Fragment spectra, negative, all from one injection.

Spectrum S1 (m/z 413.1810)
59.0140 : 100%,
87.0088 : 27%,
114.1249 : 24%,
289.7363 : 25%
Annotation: Ion formula C20H29O9-; adduct and structure open. Confidence 0.92. Retention 6.3 min. CE 30.
Peaks: 59.0140 C2H3O2-; 87.0088 C3H3O3-

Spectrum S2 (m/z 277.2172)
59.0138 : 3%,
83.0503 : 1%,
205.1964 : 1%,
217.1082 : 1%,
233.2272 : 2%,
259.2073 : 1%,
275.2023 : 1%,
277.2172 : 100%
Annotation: Ion formula C18H29O2-; adduct and structure open. Likely class: Fatty Acyls. Confidence 1.00. Retention 3.8 min. CE 30.
Peaks: 59.0138 C2H3O2-; 83.0503 C5H7O- loss of C13H22O; 205.1964 C15H25- loss of C3H4O2; 233.2272 C17H29- loss of CO2; 259.2073 C18H27O- loss of H2O; 277.2172 precursor

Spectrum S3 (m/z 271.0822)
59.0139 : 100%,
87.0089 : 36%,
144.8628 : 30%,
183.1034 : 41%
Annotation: Ion formula C12H15O7-; adduct and structure open. Confidence 0.95. Retention 3.1 min. CE 30.
Peaks: 59.0139 C2H3O2-; 87.0089 C3H3O3- loss of C9H12O4; 183.1034 C10H15O3- loss of C2O4

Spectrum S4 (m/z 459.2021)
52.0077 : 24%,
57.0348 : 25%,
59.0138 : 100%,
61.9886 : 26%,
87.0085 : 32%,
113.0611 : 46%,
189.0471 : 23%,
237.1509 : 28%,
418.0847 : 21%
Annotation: Ion formula C25H31O8-; adduct and structure open. Confidence 0.95. Retention 1.2 min. CE 30.
Peaks: 57.0348 C3H5O-; 59.0138 C2H3O2-; 87.0085 C3H3O3-; 113.0611 C6H9O2-

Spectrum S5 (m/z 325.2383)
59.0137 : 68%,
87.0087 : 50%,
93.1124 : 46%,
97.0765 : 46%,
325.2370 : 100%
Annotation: Ion formula C19H33O4-; adduct and structure open. Confidence 0.91. Retention 3.7 min. CE 30.
Peaks: 59.0137 C2H3O2-; 87.0087 C3H3O3-; 325.2370 precursor

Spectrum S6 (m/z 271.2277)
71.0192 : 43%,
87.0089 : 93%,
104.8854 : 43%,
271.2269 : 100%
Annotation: Ion formula C16H31O3-; adduct and structure open. This ion alone may not settle the call. Confidence 0.92. Retention 6.0 min. CE 30.
Peaks: 87.0089 C3H3O3- loss of C13H28; 271.2269 precursor

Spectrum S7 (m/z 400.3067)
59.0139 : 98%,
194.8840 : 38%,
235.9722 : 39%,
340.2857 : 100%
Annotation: Ion formula C22H42NO5-; adduct and structure open. Confidence 0.94. Retention 3.7 min. CE 30.
Peaks: 59.0139 C2H3O2-; 340.2857 C20H38NO3- loss of C2H4O2

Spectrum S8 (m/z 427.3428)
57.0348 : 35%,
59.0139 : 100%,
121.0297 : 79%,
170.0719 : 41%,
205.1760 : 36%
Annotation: Ion formula C25H47O5-; adduct and structure open. This ion alone may not settle the call. Confidence 0.95. Retention 6.3 min. CE 30.
Peaks: 57.0348 C3H5O-; 59.0139 C2H3O2-; 121.0297 C7H5O2-

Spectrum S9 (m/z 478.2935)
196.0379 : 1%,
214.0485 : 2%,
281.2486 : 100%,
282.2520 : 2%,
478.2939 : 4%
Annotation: C23H45NO7P-; most likely C23H46NO7P as [M-H]-. No structure assigned. Confidence 1.00. Retention 3.2 min. CE 30.
Peaks: 281.2486 C18H33O2- loss of C5H12NO5P; 478.2939 precursor

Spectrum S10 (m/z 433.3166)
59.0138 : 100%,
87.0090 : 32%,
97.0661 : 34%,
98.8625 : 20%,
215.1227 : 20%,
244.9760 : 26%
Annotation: Ion formula C23H45O7-; adduct and structure open. This ion alone may not settle the call. Confidence 0.92. Retention 4.1 min. CE 30.
Peaks: 59.0138 C2H3O2-; 87.0090 C3H3O3-; 97.0661 C6H9O-

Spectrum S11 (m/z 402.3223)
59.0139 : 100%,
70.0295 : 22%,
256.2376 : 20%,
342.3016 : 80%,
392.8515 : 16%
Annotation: Ion formula C22H44NO5-; adduct and structure open. Confidence 0.95. Retention 4.1 min. CE 30.
Peaks: 59.0139 C2H3O2-; 70.0295 C3H4NO-; 342.3016 C20H40NO3- loss of C2H4O2

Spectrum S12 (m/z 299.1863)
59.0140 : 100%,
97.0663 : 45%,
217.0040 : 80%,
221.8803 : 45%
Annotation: Ion formula C16H27O5-; adduct and structure open. Confidence 0.91. Retention 3.3 min. CE 30.
Peaks: 59.0140 C2H3O2-; 97.0663 C6H9O-

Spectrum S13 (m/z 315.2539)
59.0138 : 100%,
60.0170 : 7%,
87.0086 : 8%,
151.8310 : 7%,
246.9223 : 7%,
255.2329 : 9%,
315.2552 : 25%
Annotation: Ion formula C18H35O4-; adduct and structure open. Confidence 0.98. Retention 1.8 min. CE 30.
Peaks: 59.0138 C2H3O2-; 87.0086 C3H3O3-; 255.2329 C16H31O2- loss of C2H4O2; 315.2552 precursor

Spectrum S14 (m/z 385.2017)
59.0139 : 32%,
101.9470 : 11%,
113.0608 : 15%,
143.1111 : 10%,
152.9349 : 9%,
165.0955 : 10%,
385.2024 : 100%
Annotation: Ion formula C23H29O5-; adduct and structure open. Confidence 0.95. Retention 2.1 min. CE 30.
Peaks: 59.0139 C2H3O2-; 113.0608 C6H9O2-; 385.2024 precursor

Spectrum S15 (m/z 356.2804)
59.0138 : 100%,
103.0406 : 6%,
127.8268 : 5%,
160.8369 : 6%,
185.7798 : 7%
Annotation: Ion formula C20H38NO4-; adduct and structure open. Confidence 0.97. Retention 3.1 min. CE 30.
Peaks: 59.0138 C2H3O2-; 103.0406 C4H7O3-

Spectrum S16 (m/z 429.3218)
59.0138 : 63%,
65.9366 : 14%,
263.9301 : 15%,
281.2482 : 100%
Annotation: Ion formula C24H45O6-; adduct and structure open. Confidence 0.96. Retention 4.1 min. CE 30.
Peaks: 59.0138 C2H3O2-; 281.2482 C18H33O2- loss of C6H12O4

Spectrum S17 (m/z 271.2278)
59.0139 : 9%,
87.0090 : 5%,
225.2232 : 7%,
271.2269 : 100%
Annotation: Ion formula C16H31O3-; adduct and structure open. Confidence 0.99. Retention 2.7 min. CE 30.
Peaks: 59.0139 C2H3O2-; 87.0090 C3H3O3- loss of C13H28; 225.2232 C15H29O- loss of CH2O2; 271.2269 precursor

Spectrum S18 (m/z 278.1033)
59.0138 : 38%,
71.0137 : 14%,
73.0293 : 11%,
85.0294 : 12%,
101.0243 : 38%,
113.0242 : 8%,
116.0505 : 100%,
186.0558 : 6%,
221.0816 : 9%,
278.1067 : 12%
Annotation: Tentative composition C14H16NO5-. Confidence 0.81. Retention 0.8 min. CE 30.
Peaks: 59.0138 C2H3O2-; 71.0137 C3H3O2-; 73.0293 C3H5O2-; 85.0294 C4H5O2- loss of C10H11NO3; 101.0243 C4H5O3- loss of C10H11NO2; 113.0242 C5H5O3- loss of C9H11NO2; 116.0505 C8H6N- loss of C6H10O5; 186.0558 C11H8NO2- loss of C3H8O3; 221.0816 C12H13O4- loss of C2H3NO; 278.1067 precursor

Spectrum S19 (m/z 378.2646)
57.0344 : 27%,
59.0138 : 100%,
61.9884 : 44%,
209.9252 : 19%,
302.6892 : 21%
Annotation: Tentative composition C22H36NO4-. Confidence 0.80. Retention 2.3 min. CE 30.
Peaks: 57.0344 C3H5O-; 59.0138 C2H3O2-

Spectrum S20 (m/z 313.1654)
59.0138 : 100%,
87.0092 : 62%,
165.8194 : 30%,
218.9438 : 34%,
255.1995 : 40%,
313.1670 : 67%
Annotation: Ion formula C16H25O6-; adduct and structure open. Confidence 0.94. Retention 2.9 min. CE 30.
Peaks: 59.0138 C2H3O2-; 87.0092 C3H3O3-; 313.1670 precursor

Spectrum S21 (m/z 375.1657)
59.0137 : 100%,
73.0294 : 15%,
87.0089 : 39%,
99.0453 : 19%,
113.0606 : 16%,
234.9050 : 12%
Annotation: Tentative composition C17H27O9-. Confidence 0.62. Retention 4.9 min. CE 30.
Peaks: 59.0137 C2H3O2-; 73.0294 C3H5O2-; 87.0089 C3H3O3-; 99.0453 C5H7O2-; 113.0606 C6H9O2-

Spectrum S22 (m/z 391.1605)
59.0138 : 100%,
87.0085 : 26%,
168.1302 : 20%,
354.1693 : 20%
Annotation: Ion formula C17H27O10-; adduct and structure open. Confidence 0.94. Retention 5.5 min. CE 30.
Peaks: 59.0138 C2H3O2-; 87.0085 C3H3O3-

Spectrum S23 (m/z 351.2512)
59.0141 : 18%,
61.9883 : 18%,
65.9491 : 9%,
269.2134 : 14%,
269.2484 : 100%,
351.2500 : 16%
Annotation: Ion formula C19H36NaO4-; adduct and structure open. This ion alone may not settle the call. Confidence 0.93. Retention 5.3 min. CE 30.
Peaks: 59.0141 C2H3O2-; 269.2484 C17H33O2- loss of C2H3NaO2; 351.2500 precursor

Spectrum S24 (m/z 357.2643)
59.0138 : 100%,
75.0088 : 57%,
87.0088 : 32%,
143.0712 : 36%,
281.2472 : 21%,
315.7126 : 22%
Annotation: Ion formula C20H37O5-; adduct and structure open. Confidence 0.96. Retention 3.7 min. CE 30.
Peaks: 59.0138 C2H3O2-; 75.0088 C2H3O3-; 87.0088 C3H3O3-; 143.0712 C7H11O3-

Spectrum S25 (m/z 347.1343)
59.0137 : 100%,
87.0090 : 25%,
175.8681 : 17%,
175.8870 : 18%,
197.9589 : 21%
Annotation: Ion formula C15H23O9-; adduct and structure open. Confidence 0.96. Retention 6.2 min. CE 30.
Peaks: 59.0137 C2H3O2-; 87.0090 C3H3O3-

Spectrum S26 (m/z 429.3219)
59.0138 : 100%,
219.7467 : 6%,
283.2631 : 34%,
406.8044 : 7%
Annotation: Ion formula C24H45O6-; adduct and structure open. Confidence 1.00. Retention 5.0 min. CE 30.
Peaks: 59.0138 C2H3O2-

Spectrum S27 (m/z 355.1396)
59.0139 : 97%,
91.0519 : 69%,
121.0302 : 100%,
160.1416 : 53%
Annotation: Ion formula C17H23O8-; adduct and structure open. Confidence 0.90. Retention 1.4 min. CE 30.
Peaks: 59.0139 C2H3O2-; 121.0302 C7H5O2-

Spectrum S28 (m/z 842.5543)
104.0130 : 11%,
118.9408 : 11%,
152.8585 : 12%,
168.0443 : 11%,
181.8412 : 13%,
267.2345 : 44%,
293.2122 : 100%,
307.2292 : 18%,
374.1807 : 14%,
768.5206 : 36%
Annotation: Ion formula C45H81NO11P-; adduct and structure open. Likely class: Glycerophospholipids. Confidence 0.91. Retention 5.8 min. CE 30.
Peaks: 293.2122 C18H29O3-; 768.5206 C42H75NO9P- loss of C3H6O2

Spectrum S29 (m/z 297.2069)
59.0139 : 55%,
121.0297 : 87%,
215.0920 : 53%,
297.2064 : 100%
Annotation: Ion formula C17H29O4-; adduct and structure open. Confidence 0.94. Retention 1.2 min. CE 30.
Peaks: 59.0139 C2H3O2-; 121.0297 C7H5O2- loss of C10H24O2; 297.2064 precursor

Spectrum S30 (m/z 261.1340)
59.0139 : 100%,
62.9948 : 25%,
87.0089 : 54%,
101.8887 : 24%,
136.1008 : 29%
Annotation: Ion formula C12H21O6-; adduct and structure open. Confidence 0.99. Retention 4.9 min. CE 30.
Peaks: 59.0139 C2H3O2-; 87.0089 C3H3O3- loss of C9H18O3

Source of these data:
Sample origin: Caenorhabditis elegans
Instrument: Thermo Orbitrap ID-X Tribrid
Preparation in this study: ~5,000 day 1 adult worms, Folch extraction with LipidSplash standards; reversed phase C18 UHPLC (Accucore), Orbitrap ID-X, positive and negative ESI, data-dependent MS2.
Medium: NGM plates with OP50, 51 mM NaCl
Material: whole worms (day 1 adults)
Method: negative mode lipidomics, C18
Genotype: osm-8(dr170) mutant
Time: day 1 adult
Project: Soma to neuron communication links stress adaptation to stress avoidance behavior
